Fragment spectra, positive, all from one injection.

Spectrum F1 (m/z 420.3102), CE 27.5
(55.0551 : 2.4) = C4H7+
(67.0549 : 5.0) = C5H7+
(68.0501 : 2.1)
(70.0658 : 3.0)
(79.0548 : 6.1) = C6H7+
(81.0579 : 2.2)
(81.0704 : 3.2) = C6H9+
(91.0546 : 2.1) = C7H7+
(93.0703 : 4.0) = C7H9+
(94.0655 : 2.5)
(95.0860 : 3.0) = C7H11+
(96.0812 : 19.6)
(107.0857 : 1.9) = C8H11+
(114.0915 : 100.0) = C6H12NO+
(142.0862 : 7.0) = C7H12NO2+
(160.0967 : 85.4) = C7H14NO3+
(374.3043 : 5.7)
(420.3102 : 72.0) = precursor
Assignment: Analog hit: FA 18:3 amide of norvaline | [M+H]+ | delta +42.0106 | +C2H2O. Formula C25H41NO4, [M+H]+. Treat the relationship as a lead only.

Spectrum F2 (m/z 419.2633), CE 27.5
(79.0549 : 21.3) = C6H7+
(81.0704 : 95.2) = C6H9+
(93.0703 : 34.5) = C7H9+
(95.0860 : 23.7) = C7H11+
(105.0702 : 26.8) = C8H9+
(107.0858 : 51.0) = C8H11+
(109.1014 : 24.9) = C8H13+
(119.0856 : 35.2) = C9H11+
(123.1170 : 20.3) = C9H15+
(127.1117 : 18.1) = C8H15O+
(133.1011 : 28.8) = C10H13+
(135.1167 : 100.0) = C10H15+
(143.1066 : 25.6) = C8H15O2+
(147.1169 : 19.2) = C11H15+
(167.0703 : 25.7) = C9H11O3+
(203.1793 : 63.7) = C15H23+
(221.1899 : 71.7) = C15H25O+ (loss of C6H14O7)
(330.1092 : 19.6)
Assignment: Ion C21H39O8+, likely [M+H]+ of C21H38O8; structure open. Estimated probability 0.93.

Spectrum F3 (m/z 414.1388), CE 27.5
(53.0394 : 1.3)
(69.0341 : 1.8)
(73.0655 : 1.5)
(80.0499 : 1.1)
(81.0340 : 6.6) = C5H5O+
(85.0290 : 2.7)
(95.0132 : 2.6)
(97.0288 : 4.9) = C5H5O2+
(99.0445 : 1.8)
(108.0446 : 3.3)
(109.0285 : 3.2)
(127.0389 : 3.1)
(136.0392 : 100.0) = C7H6NO2+
(137.0426 : 2.6)
(154.0496 : 27.2) = C7H8NO3+
(163.0388 : 3.6)
(280.0811 : 15.1) = C13H14NO6+ (loss of C5H10O4)
(298.0917 : 8.4) = C13H16NO7+ (loss of C5H8O3)
Assignment: Best ion formula, uncertain: C18H24NO10+. Estimated probability 0.85.

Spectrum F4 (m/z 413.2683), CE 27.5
(69.0706 : 27.4) = C5H9+
(81.0704 : 9.0) = C6H9+
(93.0703 : 12.3) = C7H9+
(107.0857 : 16.5) = C8H11+
(119.0854 : 10.7) = C9H11+
(121.1012 : 11.5) = C9H13+
(123.1170 : 13.6) = C9H15+
(135.1168 : 18.1) = C10H15+
(163.0751 : 9.5) = C10H11O2+
(165.0546 : 63.8) = C9H9O3+
(177.0910 : 16.2) = C11H13O2+
(205.0858 : 64.6) = C12H13O3+
(221.1170 : 19.3) = C13H17O3+ (loss of C13H20O)
(223.0962 : 100.0) = C12H15O4+ (loss of C14H22)
(287.1637 : 42.8) = C18H23O3+ (loss of C8H14O)
(343.2273 : 8.3) = C22H31O3+ (loss of C4H6O)
(345.2054 : 41.4) = C21H29O4+ (loss of C5H8)
(413.2646 : 16.6) = precursor
Assignment: The ion is C26H37O4+. Estimated probability 0.94.

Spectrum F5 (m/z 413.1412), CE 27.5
(69.0342 : 1.3)
(70.0658 : 2.1)
(74.0606 : 2.0) = C3H8NO+
(78.0345 : 1.5)
(102.0554 : 1.3) = C4H8NO2+
(106.0290 : 5.3)
(110.0603 : 2.1)
(119.0355 : 3.2) = C5H3N4+
(120.0656 : 7.8) = C4H10NO3+
(124.0394 : 11.9)
(128.0705 : 1.5)
(136.0616 : 100.0) = C5H6N5+
(137.0457 : 1.4)
(146.0810 : 8.0)
(162.0409 : 59.9)
(268.0806 : 7.1)
(281.0988 : 57.9)
(282.1008 : 2.3)
Assignment: Formula C15H20N6O8, ion [M+H]+. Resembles N6-Threonylcarbamoyladenosine (CC(O)C(NC(=O)Nc1ncnc2c1ncn2C1OC(CO)C(O)C1O)C(=O)O) but not peak for peak; possibly an isomer. Compound class: Purine nucleosides. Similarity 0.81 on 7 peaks.

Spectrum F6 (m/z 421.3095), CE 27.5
(81.0704 : 24.7) = C6H9+
(93.0703 : 28.5) = C7H9+
(95.0859 : 28.6) = C7H11+
(105.0701 : 34.2) = C8H9+
(107.0857 : 32.8) = C8H11+
(119.0856 : 46.0) = C9H11+
(121.1012 : 40.9) = C9H13+
(131.0854 : 32.8) = C10H11+
(133.1010 : 27.8) = C10H13+
(145.1010 : 52.7) = C11H13+
(159.1166 : 27.1) = C12H15+
(173.1323 : 27.9) = C13H17+
(175.1479 : 24.1) = C13H19+
(187.1478 : 100.0) = C14H19+
(199.1478 : 22.5) = C15H19+
(201.1635 : 24.8) = C15H21+
(213.1633 : 22.4) = C16H21+
(421.3092 : 95.0) = precursor
Assignment: The ion is C29H41O2+. Estimated probability 1.00.

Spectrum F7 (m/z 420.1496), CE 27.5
(57.0343 : 2.2)
(70.0658 : 10.4)
(70.0851 : 2.2)
(85.0289 : 4.0) = C4H5O2+
(95.0132 : 2.2)
(101.0238 : 1.6)
(107.0494 : 100.0) = C7H7O+
(108.0527 : 1.9)
(130.0861 : 2.3)
(139.0387 : 3.6)
(141.0179 : 5.0) = C6H5O4+
(153.0545 : 6.3) = C8H9O3+
(177.0547 : 5.1) = C10H9O3+
(209.0806 : 38.6) = C11H13O4+
(223.1324 : 2.0)
(227.0910 : 20.2) = C11H15O5+ (loss of C6H11NO6)
(385.1110 : 2.0)
(402.1547 : 5.1)
Assignment: The ion is C17H26NO11+. Likely class: Organooxygen compounds. Estimated probability 0.99.

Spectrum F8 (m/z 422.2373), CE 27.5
(69.0706 : 7.4) = C5H9+
(71.0499 : 12.2) = C4H7O+
(99.0445 : 48.7) = C5H7O2+
(106.0291 : 4.9)
(107.0858 : 14.4) = C8H11+
(109.0650 : 11.5) = C7H9O+
(115.0755 : 9.5) = C6H11O2+
(121.1014 : 5.5) = C9H13+
(123.0805 : 7.0) = C8H11O+
(123.1168 : 5.3) = C9H15+
(124.0394 : 8.5)
(149.0957 : 4.3) = C10H13O+
(165.1276 : 6.8) = C11H17O+
(167.1066 : 20.0) = C10H15O2+
(183.1380 : 16.9) = C11H19O2+
(225.1483 : 100.0) = C13H21O3+ (loss of C6H15NO6)
(268.0807 : 4.0)
(404.2372 : 4.5)
Assignment: Ion C19H36NO9+, likely [M+NH4]+ of C19H32O9; structure open. Estimated probability 0.96.

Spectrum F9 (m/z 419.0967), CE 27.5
(55.0186 : 1.9)
(61.0292 : 1.7)
(73.0291 : 14.2) = C3H5O2+
(121.0286 : 2.0) = C7H5O2+
(153.0181 : 3.3) = C7H5O4+
(165.0181 : 1.2) = C8H5O4+
(167.0702 : 4.4)
(177.0547 : 1.1)
(181.0494 : 3.4)
(191.0701 : 3.4)
(209.0806 : 2.9)
(213.0548 : 1.1) = C13H9O3+
(249.1123 : 2.5)
(258.0527 : 1.2)
(287.0546 : 100.0) = C15H11O6+ (loss of C5H8O4)
(288.0580 : 6.9)
(315.0852 : 1.1)
(401.1610 : 2.0)
Assignment: [M+H]+ of Kaempferol-3-O-arabinoside (C20H18O10); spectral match. O=c1c(OC2OCC(O)C(O)C2O)c(-c2ccc(O)cc2)oc2cc(O)cc(O)c12 Alternative with the same formula: Juglanin (O=c1c(OC2OC(CO)C(O)C2O)c(-c2ccc(O)cc2)oc2cc(O)cc(O)c12). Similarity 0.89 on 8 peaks.

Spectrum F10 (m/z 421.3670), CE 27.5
(55.0550 : 13.2) = C4H7+
(57.0707 : 6.4) = C4H9+
(67.0549 : 5.5) = C5H7+
(69.0706 : 31.0) = C5H9+
(81.0704 : 8.4) = C6H9+
(83.0133 : 8.0) = C4H3O2+
(83.0861 : 12.1) = C6H11+
(95.0861 : 10.0) = C7H11+
(97.1015 : 8.6) = C7H13+
(109.1018 : 6.8) = C8H13+
(123.1170 : 6.0) = C9H15+
(139.0751 : 23.4) = C8H11O2+
(167.1068 : 7.1) = C10H15O2+
(181.1221 : 10.5) = C11H17O2+
(195.1380 : 12.2) = C12H19O2+
(209.1537 : 7.1) = C13H21O2+
(403.3567 : 22.3) = C27H47O2+ (loss of H2O)
(421.3672 : 100.0) = precursor
Assignment: The ion is C27H49O3+. Estimated probability 0.99.

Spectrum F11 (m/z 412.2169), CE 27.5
(57.0342 : 4.9) = C3H5O+
(57.0707 : 78.8) = C4H9+
(67.0549 : 6.4) = C5H7+
(73.0291 : 2.0)
(81.0704 : 2.0)
(85.0289 : 8.4) = C4H5O2+
(89.0601 : 2.7)
(95.0133 : 8.1) = C5H3O2+
(109.1014 : 12.1) = C8H13+
(113.0233 : 2.3)
(127.1117 : 51.7) = C8H15O+
(131.0338 : 2.0)
(141.0181 : 13.8) = C6H5O4+
(145.1223 : 6.0) = C8H17O2+
(159.0283 : 2.6)
(201.1483 : 100.0) = C11H21O3+
(202.1521 : 3.9)
(219.1588 : 48.3) = C11H23O4+ (loss of C6H11NO6)
Assignment: Ion C17H34NO10+, likely [M+NH4]+ of C17H30O10; structure open. Estimated probability 0.98.

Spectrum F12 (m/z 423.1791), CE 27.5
(61.0114 : 6.2) = C2H5S+
(72.0451 : 10.0) = C3H6NO+
(78.0378 : 13.7) = C2H8NS+
(85.0288 : 7.6) = C4H5O2+
(88.0220 : 5.7) = C3H6NS+
(99.0444 : 6.0) = C5H7O2+
(102.0375 : 21.4) = C4H8NS+
(103.0393 : 14.6) = C4H7O3+
(109.0286 : 4.4) = C6H5O2+
(126.0551 : 15.5) = C6H8NO2+
(127.0391 : 6.1) = C6H7O3+
(131.0638 : 11.6) = C5H11N2S+
(132.0478 : 14.2) = C5H10NOS+
(142.0863 : 5.3) = C7H12NO2+
(149.0742 : 49.2) = C5H13N2OS+
(180.0654 : 12.3) = C9H10NO3+
(293.1162 : 100.0) = C11H21N2O5S+ (loss of C6H10O3)
(405.1685 : 33.1) = C17H29N2O7S+ (loss of H2O)
Assignment: Ion C17H31N2O8S+, likely [M+H]+ of C17H30N2O8S; structure open. Estimated probability 0.98.
Ranked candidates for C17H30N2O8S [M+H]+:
11% CC(C)(CO)C(O)C(=O)NCCC(=O)NCCSC(=O)CC(O)CCC(=O)O
5% CC(O)(CC(=O)O)CC(=O)SCCNC(=O)CCNC(=O)C(O)C(C)(C)CO (in silico)
84% none of these

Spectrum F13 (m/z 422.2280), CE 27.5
(56.0503 : 2.5) = C3H6N+
(69.9708 : 1.6)
(74.0607 : 8.9)
(86.0969 : 100.0) = C5H12N+
(87.1003 : 1.2)
(97.0652 : 1.1)
(98.0605 : 1.1)
(116.0708 : 1.0)
(120.0809 : 13.1) = C8H10N+
(126.0550 : 5.1)
(166.0861 : 5.9) = C9H12NO2+
(195.1127 : 2.7)
(211.1445 : 1.3) = C11H19N2O2+
(239.1388 : 14.7) = C12H19N2O3+ (loss of C9H13NO3)
(257.1508 : 1.0) = C12H21N2O4+ (loss of C9H11NO2)
(260.1011 : 1.2)
(279.1702 : 10.3) = C15H23N2O3+ (loss of C6H9NO3)
(360.1905 : 2.0)
Assignment: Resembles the [M+H]+ spectrum of 2-[(2R)-2-[(2R)-2-formamido-4-(methylsulfanyl)butanamido]-4-methylpentanamido]-3-phenylpropanoic acid (CSCCC(NC=O)C(=O)NC(CC(C)C)C(=O)NC(Cc1ccccc1)C(=O)O, m/z 438.2057); the precursor differs by +O -S. So [M+H]+ of C21H31N3O6. The link is tentative. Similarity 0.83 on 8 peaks.

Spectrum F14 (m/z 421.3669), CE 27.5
(55.0551 : 7.6) = C4H7+
(67.0549 : 9.2) = C5H7+
(69.0706 : 15.2) = C5H9+
(69.9807 : 5.1)
(81.0705 : 5.8) = C6H9+
(83.0861 : 8.3) = C6H11+
(91.0546 : 5.6) = C7H7+
(93.0703 : 34.2) = C7H9+
(95.0860 : 25.9) = C7H11+
(107.0857 : 5.4) = C8H11+
(109.1015 : 5.2) = C8H13+
(111.0806 : 16.7)
(139.0752 : 16.9) = C8H11O2+
(153.0908 : 9.6) = C9H13O2+
(167.1066 : 7.3) = C10H15O2+
(181.1223 : 4.9) = C11H17O2+
(403.3575 : 20.8)
(421.3671 : 100.0) = precursor
Assignment: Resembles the [M+H]+ spectrum of Cholestan-3-One (CC(C)CCCC(C)C1CCC2C3CCC4CC(=O)CCC4(C)C3CCC12C, m/z 387.3621); the precursor differs by +H2O2. Likely C27H48O3, observed as [M+H]+. The scaffold is a hypothesis.

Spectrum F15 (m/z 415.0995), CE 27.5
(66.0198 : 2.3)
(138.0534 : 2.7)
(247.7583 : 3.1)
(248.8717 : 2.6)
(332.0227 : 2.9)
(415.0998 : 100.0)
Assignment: No confident match or formula.

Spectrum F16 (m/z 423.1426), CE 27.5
(58.9957 : 6.1) = C2H3S+
(67.0549 : 6.7) = C5H7+
(69.0342 : 6.3) = C4H5O+
(69.0706 : 16.7) = C5H9+
(85.0289 : 12.5) = C4H5O2+
(97.0288 : 5.3) = C5H5O2+
(98.9755 : 5.2) = H3O4S+
(101.0423 : 45.2) = C5H9S+
(127.0215 : 6.2) = C6H7OS+
(140.0704 : 17.7) = C7H10NO2+
(172.0425 : 100.0) = C7H10NO2S+
(198.0581 : 4.7) = C9H12NO2S+
(214.0529 : 9.0) = C9H12NO3S+
(215.0849 : 5.4) = C9H15N2O2S+
(244.0638 : 6.4) = C10H14NO4S+ (loss of C6H13NO5)
(261.0904 : 12.9) = C10H17N2O4S+ (loss of C6H10O5)
(377.1381 : 6.8) = C15H25N2O7S+ (loss of CH2O2)
(423.1423 : 77.9) = precursor
Assignment: Ion C16H27N2O9S+, likely [M+H]+ of C16H26N2O9S; structure open. Estimated probability 0.92.

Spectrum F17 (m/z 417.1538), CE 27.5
(79.0547 : 3.4)
(103.0545 : 5.2) = C8H7+
(107.0494 : 5.3) = C7H7O+
(115.0545 : 3.5)
(117.0699 : 6.0) = C9H9+
(123.0441 : 5.9) = C7H7O2+
(124.0520 : 3.3)
(131.0488 : 4.0) = C9H7O+
(145.0646 : 9.8) = C10H9O+
(163.0752 : 3.9)
(167.0700 : 100.0) = C9H11O3+
(173.0595 : 17.2) = C11H9O2+
(181.0492 : 42.5) = C9H9O4+
(191.0700 : 15.7) = C11H11O3+
(233.0801 : 7.0)
(235.0963 : 3.9)
(387.1432 : 12.7) = C21H23O7+ (loss of CH2O)
(417.1537 : 38.9) = precursor
Assignment: The ion is C22H25O8+. Estimated probability 0.99.
Ranked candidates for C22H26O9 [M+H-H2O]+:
34% Ciwujiatone, COc1cc(C(=O)C2COC(c3cc(OC)c(O)c(OC)c3)C2CO)cc(OC)c1O
66% none of these

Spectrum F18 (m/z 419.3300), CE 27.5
(67.0549 : 10.3) = C5H7+
(69.0706 : 9.7) = C5H9+
(81.0705 : 16.1) = C6H9+
(91.0546 : 15.1) = C7H7+
(93.0703 : 12.8) = C7H9+
(95.0860 : 19.2) = C7H11+
(105.0701 : 20.7) = C8H9+
(107.0858 : 100.0) = C8H11+
(109.1014 : 16.3) = C8H13+
(119.0856 : 17.9) = C9H11+
(121.1012 : 14.1) = C9H13+
(133.1011 : 12.2) = C10H13+
(135.1168 : 12.0) = C10H15+
(145.1010 : 10.2) = C11H13+
(159.1168 : 11.4) = C12H15+
(187.1477 : 9.2) = C14H19+
(401.3191 : 11.4)
(419.3305 : 81.4) = precursor
Assignment: Best ion formula, uncertain: C30H43O+. Estimated probability 0.76.

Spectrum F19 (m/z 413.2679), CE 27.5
(81.0704 : 45.0) = C6H9+
(93.0703 : 28.7) = C7H9+
(95.0859 : 25.7) = C7H11+
(105.0701 : 29.1) = C8H9+
(107.0857 : 34.0) = C8H11+
(109.1014 : 53.9) = C8H13+
(119.0856 : 29.3) = C9H11+
(123.1169 : 62.2) = C9H15+
(131.0855 : 26.6) = C10H11+
(133.1011 : 25.4) = C10H13+
(147.1166 : 42.2) = C11H15+
(215.1791 : 34.8) = C16H23+ (loss of C10H14O4)
(261.1847 : 31.0) = C17H25O2+ (loss of C9H12O2)
(321.2570 : 55.7)
(323.2729 : 24.5) = C24H35+ (loss of C2H2O4)
(367.2625 : 100.0) = C25H35O2+ (loss of CH2O2)
(369.2784 : 64.5) = C25H37O2+ (loss of CO2)
(413.2649 : 39.8) = precursor
Assignment: The ion is C26H37O4+. Estimated probability 0.98.

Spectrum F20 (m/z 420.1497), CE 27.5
(69.0342 : 12.1) = C4H5O+
(78.0344 : 7.8) = C5H4N+
(81.0340 : 15.2) = C5H5O+
(85.0290 : 8.0) = C4H5O2+
(97.0287 : 4.9) = C5H5O2+
(99.0444 : 3.7)
(106.0290 : 43.8) = C6H4NO+
(109.0286 : 8.9) = C6H5O2+
(122.0235 : 3.6)
(124.0393 : 100.0) = C6H6NO2+
(127.0392 : 4.8) = C6H7O3+
(136.0392 : 16.2) = C7H6NO2+
(154.0497 : 5.3) = C7H8NO3+
(161.0596 : 5.7) = C10H9O2+
(193.0857 : 4.0) = C11H13O3+
(250.0707 : 14.6)
(268.0811 : 68.2) = C12H14NO6+ (loss of C5H12O5)
(420.1525 : 14.7) = precursor
Assignment: The ion is C17H26NO11+. Likely class: Fatty Acyls. Estimated probability 0.99.

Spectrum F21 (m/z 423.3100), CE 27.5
(67.0550 : 12.9) = C5H7+
(69.0706 : 12.7) = C5H9+
(81.0704 : 22.2) = C6H9+
(93.0703 : 16.3) = C7H9+
(95.0859 : 22.2) = C7H11+
(105.0702 : 31.3) = C8H9+
(107.0858 : 17.8) = C8H11+
(109.1014 : 13.2) = C8H13+
(119.0857 : 19.2) = C9H11+
(121.1012 : 15.6) = C9H13+
(123.0805 : 35.3) = C8H11O+
(133.1011 : 13.8) = C10H13+
(145.1010 : 11.2) = C11H13+
(175.1480 : 17.4) = C13H19+
(179.1429 : 21.4) = C12H19O+
(187.1479 : 16.3) = C14H19+
(331.2631 : 19.0) = C22H35O2+ (loss of C3H8O3)
(423.3132 : 100.0) = precursor
Assignment: The ion is C25H43O5+. Estimated probability 0.98.

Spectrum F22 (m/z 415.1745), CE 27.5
(70.0658 : 18.2)
(81.0704 : 13.5) = C6H9+
(91.0546 : 11.7) = C7H7+
(93.0703 : 14.0) = C7H9+
(137.0595 : 78.4) = C8H9O2+
(153.0185 : 13.6) = C7H5O4+
(161.0596 : 12.9) = C10H9O2+
(177.0549 : 11.2) = C10H9O3+
(197.0963 : 11.3) = C14H13O+
(198.0671 : 19.0) = C13H10O2+•
(199.0752 : 11.1) = C13H11O2+
(213.0908 : 26.6) = C14H13O2+
(225.0904 : 13.0) = C15H13O2+ (loss of C8H14O5)
(228.1590 : 24.0)
(243.1013 : 21.6) = C15H15O3+ (loss of C8H12O4)
(273.1119 : 82.5) = C16H17O4+ (loss of C7H10O3)
(371.0758 : 33.7)
(397.1640 : 100.0) = C23H25O6+ (loss of H2O)
Assignment: Precursor ion composition C23H27O7+; no structure assigned.

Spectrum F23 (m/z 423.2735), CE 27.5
(55.0550 : 13.9) = C4H7+
(67.0549 : 100.0) = C5H7+
(69.0705 : 13.7) = C5H9+
(79.0548 : 21.0) = C6H7+
(81.0704 : 48.9) = C6H9+
(83.0860 : 11.6) = C6H11+
(91.0546 : 16.1) = C7H7+
(93.0702 : 31.7) = C7H9+
(95.0859 : 20.9) = C7H11+
(107.0858 : 20.8) = C8H11+
(109.1014 : 62.8) = C8H13+
(119.0856 : 11.5) = C9H11+
(121.1012 : 13.3) = C9H13+
(133.1011 : 11.8) = C10H13+
(149.1324 : 15.8) = C11H17+
(159.1165 : 10.4) = C12H15+
(173.1173 : 19.0) = C9H17O3+
(423.2738 : 78.1) = precursor
Assignment: The ion is C24H39O6+. Estimated probability 0.99.

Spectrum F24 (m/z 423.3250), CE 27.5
(67.0549 : 30.7) = C5H7+
(81.0704 : 32.1) = C6H9+
(93.0703 : 30.7) = C7H9+
(95.0859 : 48.5) = C7H11+
(105.0701 : 37.2) = C8H9+
(107.0857 : 46.5) = C8H11+
(109.1014 : 29.4) = C8H13+
(119.0856 : 54.3) = C9H11+
(121.1012 : 36.0) = C9H13+
(131.0854 : 29.1) = C10H11+
(133.1010 : 31.4) = C10H13+
(135.1166 : 24.9) = C10H15+
(145.1010 : 43.9) = C11H13+
(159.1167 : 29.9) = C12H15+
(173.1322 : 29.1) = C13H17+
(187.1479 : 61.6) = C14H19+
(201.1635 : 44.4) = C15H21+
(423.3248 : 100.0) = precursor
Assignment: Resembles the [M+H-H2O]+ spectrum of enoxolone (CC1(C(=O)O)CCC2(C)CCC3(C)C(=CC(=O)C4C5(C)CCC(O)C(C)(C)C5CCC43C)C2C1, m/z 453.3363); the precursor differs by -CH2O. That gives C29H43O2+. The link is tentative.

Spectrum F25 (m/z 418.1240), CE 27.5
(155.0604 : 15.0) = C10H7N2+
(169.0759 : 26.3) = C11H9N2+
(183.0549 : 16.1) = C11H7N2O+
(195.0552 : 20.9) = C12H7N2O+
(197.0710 : 19.0) = C12H9N2O+
(213.0658 : 18.3) = C12H9N2O2+
(221.0708 : 18.0) = C14H9N2O+ (loss of C5H11NO7)
(225.0656 : 39.4) = C13H9N2O2+ (loss of C6H11NO6)
(229.0608 : 15.4) = C12H9N2O3+ (loss of C7H11NO5)
(239.0813 : 20.8) = C14H11N2O2+ (loss of C5H9NO6)
(267.0763 : 15.5) = C15H11N2O3+ (loss of C4H9NO5)
(271.0713 : 28.7) = C14H11N2O4+ (loss of C5H9NO4)
(285.0869 : 29.7) = C15H13N2O4+ (loss of C4H7NO4)
(295.0710 : 26.8) = C16H11N2O4+ (loss of C3H9NO4)
(313.0814 : 34.8) = C16H13N2O5+ (loss of C3H7NO3)
(358.1028 : 32.1) = C17H16N3O6+ (loss of C2H4O2)
(400.1136 : 45.8) = C19H18N3O7+ (loss of H2O)
(418.1238 : 100.0) = precursor
Assignment: Ion C19H20N3O8+, likely [M+H]+ of C19H19N3O8; structure open. Estimated probability 0.97.

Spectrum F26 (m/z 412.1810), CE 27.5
(69.0342 : 11.5) = C4H5O+
(70.0658 : 11.6)
(71.0498 : 21.1) = C4H7O+
(85.0289 : 26.4) = C4H5O2+
(85.0653 : 100.0) = C5H9O+
(89.0601 : 22.7) = C4H9O2+
(97.0288 : 20.3) = C5H5O2+
(99.0444 : 35.1) = C5H7O2+
(109.0284 : 12.3) = C6H5O2+
(114.0915 : 56.5)
(117.0550 : 10.0) = C5H9O3+
(127.0390 : 12.3) = C6H7O3+
(163.0389 : 20.1) = C9H7O3+
(174.1124 : 13.4) = C8H16NO3+
(178.0490 : 20.3)
(201.1118 : 85.1) = C10H17O4+
(206.0447 : 17.2) = C10H8NO4+
(377.1439 : 28.2) = C16H25O10+ (loss of H2O + NH3)
Assignment: The ion is C16H30NO11+. Estimated probability 0.98.

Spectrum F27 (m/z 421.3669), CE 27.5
(55.0550 : 10.9) = C4H7+
(57.0706 : 5.3) = C4H9+
(67.0549 : 4.9) = C5H7+
(69.0706 : 20.1) = C5H9+
(81.0704 : 8.7) = C6H9+
(83.0133 : 8.4) = C4H3O2+
(83.0861 : 11.2) = C6H11+
(93.0703 : 5.5) = C7H9+
(95.0859 : 11.2) = C7H11+
(97.1015 : 6.9) = C7H13+
(107.0857 : 5.0) = C8H11+
(109.1014 : 6.8) = C8H13+
(139.0752 : 40.8) = C8H11O2+
(167.1066 : 7.4) = C10H15O2+
(181.1221 : 9.6) = C11H17O2+
(195.1379 : 9.0) = C12H19O2+
(403.3571 : 22.3) = C27H47O2+ (loss of H2O)
(421.3674 : 100.0) = precursor
Assignment: The ion is C27H49O3+. Estimated probability 0.99.

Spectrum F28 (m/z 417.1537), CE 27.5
(79.0548 : 5.5) = C6H7+
(95.0859 : 5.2) = C7H11+
(103.0544 : 7.2) = C8H7+
(105.0701 : 5.5) = C8H9+
(107.0494 : 5.9) = C7H7O+
(107.0857 : 5.9) = C8H11+
(117.0701 : 5.2) = C9H9+
(123.0440 : 6.4) = C7H7O2+
(131.0490 : 6.0) = C9H7O+
(145.0646 : 8.5) = C10H9O+
(163.0752 : 6.4) = C10H11O2+
(167.0701 : 100.0) = C9H11O3+
(173.0595 : 13.6) = C11H9O2+
(181.0493 : 46.0) = C9H9O4+
(191.0700 : 20.4) = C11H11O3+
(233.0804 : 6.7) = C13H13O4+ (loss of C9H12O4)
(387.1432 : 12.9) = C21H23O7+ (loss of CH2O)
(417.1540 : 36.4) = precursor
Assignment: The ion is C22H25O8+. Likely class: Furanoid lignans. Estimated probability 0.98.

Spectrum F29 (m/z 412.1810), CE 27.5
(57.0343 : 2.4)
(57.0707 : 1.7)
(67.0549 : 2.1)
(70.0657 : 2.1)
(81.0704 : 2.0)
(85.0290 : 6.0) = C4H5O2+
(85.0654 : 100.0) = C5H9O+
(86.0685 : 1.7)
(95.0132 : 2.3)
(114.0916 : 5.4)
(117.0548 : 7.9) = C5H9O3+
(127.0755 : 2.0)
(141.0182 : 7.0) = C6H5O4+
(178.0495 : 2.8)
(201.1121 : 83.1) = C10H17O4+
(202.1155 : 2.0)
(359.1332 : 2.3)
(377.1440 : 22.3) = C16H25O10+ (loss of H2O + NH3)
Assignment: Ion C16H30NO11+, likely [M+NH4]+ of C16H26O11; structure open. Estimated probability 0.97.

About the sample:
Study organism: Ziziphus jujuba
Instrument: Q Exactive
Study: Reference metabolome of Ziziphus jujuba, several tissues, redundant spectra removed
